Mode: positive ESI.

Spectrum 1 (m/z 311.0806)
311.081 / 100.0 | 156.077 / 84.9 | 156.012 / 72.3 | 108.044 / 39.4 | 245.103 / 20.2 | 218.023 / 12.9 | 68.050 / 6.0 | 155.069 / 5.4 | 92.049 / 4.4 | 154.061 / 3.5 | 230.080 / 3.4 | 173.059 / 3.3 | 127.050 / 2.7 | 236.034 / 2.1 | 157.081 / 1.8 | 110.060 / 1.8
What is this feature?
C12H14N4O4S, seen as [M+H]+. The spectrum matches Sulfadimethoxine, COc1cc(NS(=O)(=O)c2ccc(N)cc2)nc(OC)n1 (MSI level 2). It comes off at 3.5 min.

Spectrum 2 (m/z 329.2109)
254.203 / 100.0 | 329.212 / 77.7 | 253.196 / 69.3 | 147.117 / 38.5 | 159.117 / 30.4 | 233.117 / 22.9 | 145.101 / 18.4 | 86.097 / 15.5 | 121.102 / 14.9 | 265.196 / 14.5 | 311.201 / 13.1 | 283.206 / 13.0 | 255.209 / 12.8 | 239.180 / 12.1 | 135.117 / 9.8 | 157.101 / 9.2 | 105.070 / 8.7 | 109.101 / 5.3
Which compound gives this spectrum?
The ion is best explained as C21H29O3+. It comes off at 3.5 min.

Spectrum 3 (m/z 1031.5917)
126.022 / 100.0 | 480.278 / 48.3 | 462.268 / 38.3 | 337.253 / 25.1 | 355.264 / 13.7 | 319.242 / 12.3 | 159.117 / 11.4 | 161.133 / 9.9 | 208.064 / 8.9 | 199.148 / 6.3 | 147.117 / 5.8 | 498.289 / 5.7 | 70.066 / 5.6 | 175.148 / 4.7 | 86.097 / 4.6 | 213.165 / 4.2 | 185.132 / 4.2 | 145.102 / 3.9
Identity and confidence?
Peaks explained: 462.268 C26H40NO4S+, 126.022 C2H8NO3S+. The ion is C52H91N2O14S2+. It comes off at 3.7 min.
Chance of each structure for C26H45NO7S [2M+H]+: taurohyocholic acid, CC(CCC(=O)NCCS(=O)(=O)O)C1CCC2C3C(O)C(O)C4CC(O)CCC4(C)C3CCC12C, p=0.30; other, p=0.70

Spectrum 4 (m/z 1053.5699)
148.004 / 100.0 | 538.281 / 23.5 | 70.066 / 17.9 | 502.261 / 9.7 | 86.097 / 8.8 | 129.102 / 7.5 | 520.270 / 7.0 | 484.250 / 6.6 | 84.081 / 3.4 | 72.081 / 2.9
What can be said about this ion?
Peaks explained: 129.102 C6H13N2O+, 86.097 C5H12N+, 70.066 C4H8N+. The ion is C52H90N2NaO14S2+. It comes off at 3.7 min.
Chance of each structure for C26H45NO7S [2M+Na]+: taurohyocholic acid, CC(CCC(=O)NCCS(=O)(=O)O)C1CCC2C3C(O)C(O)C4CC(O)CCC4(C)C3CCC12C, p=0.13; Taurocholic acid, CC(CCC(=O)NCCS(=O)(=O)O)C1CCC2C3C(O)CC4CC(O)CCC4(C)C3CC(O)C12C, p=0.07; other, p=0.80

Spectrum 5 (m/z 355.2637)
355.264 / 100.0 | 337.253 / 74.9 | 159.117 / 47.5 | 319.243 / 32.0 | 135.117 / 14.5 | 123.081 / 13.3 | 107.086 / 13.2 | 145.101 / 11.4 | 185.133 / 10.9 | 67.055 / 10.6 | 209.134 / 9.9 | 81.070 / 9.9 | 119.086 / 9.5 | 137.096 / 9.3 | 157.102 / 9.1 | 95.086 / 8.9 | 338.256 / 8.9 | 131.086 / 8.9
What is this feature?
Main product ions: 337.253 C24H33O+, 319.243 C24H31+, 159.117 C12H15+. The ion is C24H35O2+. It comes off at 3.7 min.
Chance of each structure for C24H38O4 [M+H-2H2O]+: 3a,7k-chenodeoxy-cholic-acid, CC(CCC(=O)O)C1CCC2C3C(=O)CC4CC(O)CCC4(C)C3CCC12C, p=0.08; CC(CCC(=O)O)C1CCC2C3CC(=O)C4CC(O)CCC4(C)C3CCC12C, p=0.05; other, p=0.87

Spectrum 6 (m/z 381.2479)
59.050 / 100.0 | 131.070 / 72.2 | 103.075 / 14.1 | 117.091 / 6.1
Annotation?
Peaks explained: 131.070 C6H11O3+, 117.091 C6H13O2+, 103.075 C5H11O2+, 59.050 C3H7O+. Likely formula C18H36O8 ([M+H]+, ion C18H37O8+). Likely class: Organooxygen compounds. It comes off at 3.9 min.
Chance of each structure for C18H36O8 [M+H]+: CC(O)COC(C)COC(C)COC(C)COC(C)COC(C)C(=O)O (in silico), p=0.18; CC(O)COC(C)COC(C)COC(C)C(=O)OC(C)COC(C)CO, p=0.05; CC(O)COC(C)COC(C)COC(C)COC(C)COCCC(=O)O, p=0.03; other, p=0.74

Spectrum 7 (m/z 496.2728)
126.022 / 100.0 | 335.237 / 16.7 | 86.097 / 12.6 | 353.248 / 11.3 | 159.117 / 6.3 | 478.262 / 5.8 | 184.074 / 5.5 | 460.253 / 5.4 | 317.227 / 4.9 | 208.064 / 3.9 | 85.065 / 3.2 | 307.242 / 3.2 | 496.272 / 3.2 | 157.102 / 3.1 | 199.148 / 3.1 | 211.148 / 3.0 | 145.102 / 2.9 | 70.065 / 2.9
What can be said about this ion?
Main product ions: 335.237 C24H31O+, 126.022 C2H8NO3S+. Likely formula C26H41NO6S ([M+H]+, ion C26H42NO6S+). It comes off at 3.9 min.

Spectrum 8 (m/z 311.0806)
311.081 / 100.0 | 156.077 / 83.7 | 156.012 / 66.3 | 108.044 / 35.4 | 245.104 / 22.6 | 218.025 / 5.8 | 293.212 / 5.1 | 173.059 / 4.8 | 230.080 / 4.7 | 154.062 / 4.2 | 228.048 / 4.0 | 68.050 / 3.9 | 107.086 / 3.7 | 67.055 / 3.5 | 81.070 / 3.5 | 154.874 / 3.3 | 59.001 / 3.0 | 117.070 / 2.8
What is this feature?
[M+H]+ of Sulfadimethoxine (C12H14N4O4S); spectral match. COc1cc(NS(=O)(=O)c2ccc(N)cc2)nc(OC)n1. It comes off at 4.0 min.

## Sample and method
Source: Mus musculus
Instrument: Q Exactive
Study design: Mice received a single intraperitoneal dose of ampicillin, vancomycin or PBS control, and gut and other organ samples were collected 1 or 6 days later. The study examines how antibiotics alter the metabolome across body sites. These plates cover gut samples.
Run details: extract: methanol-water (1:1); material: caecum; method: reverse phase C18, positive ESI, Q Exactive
Data set: ABX 3D Mouse Plates 1-16
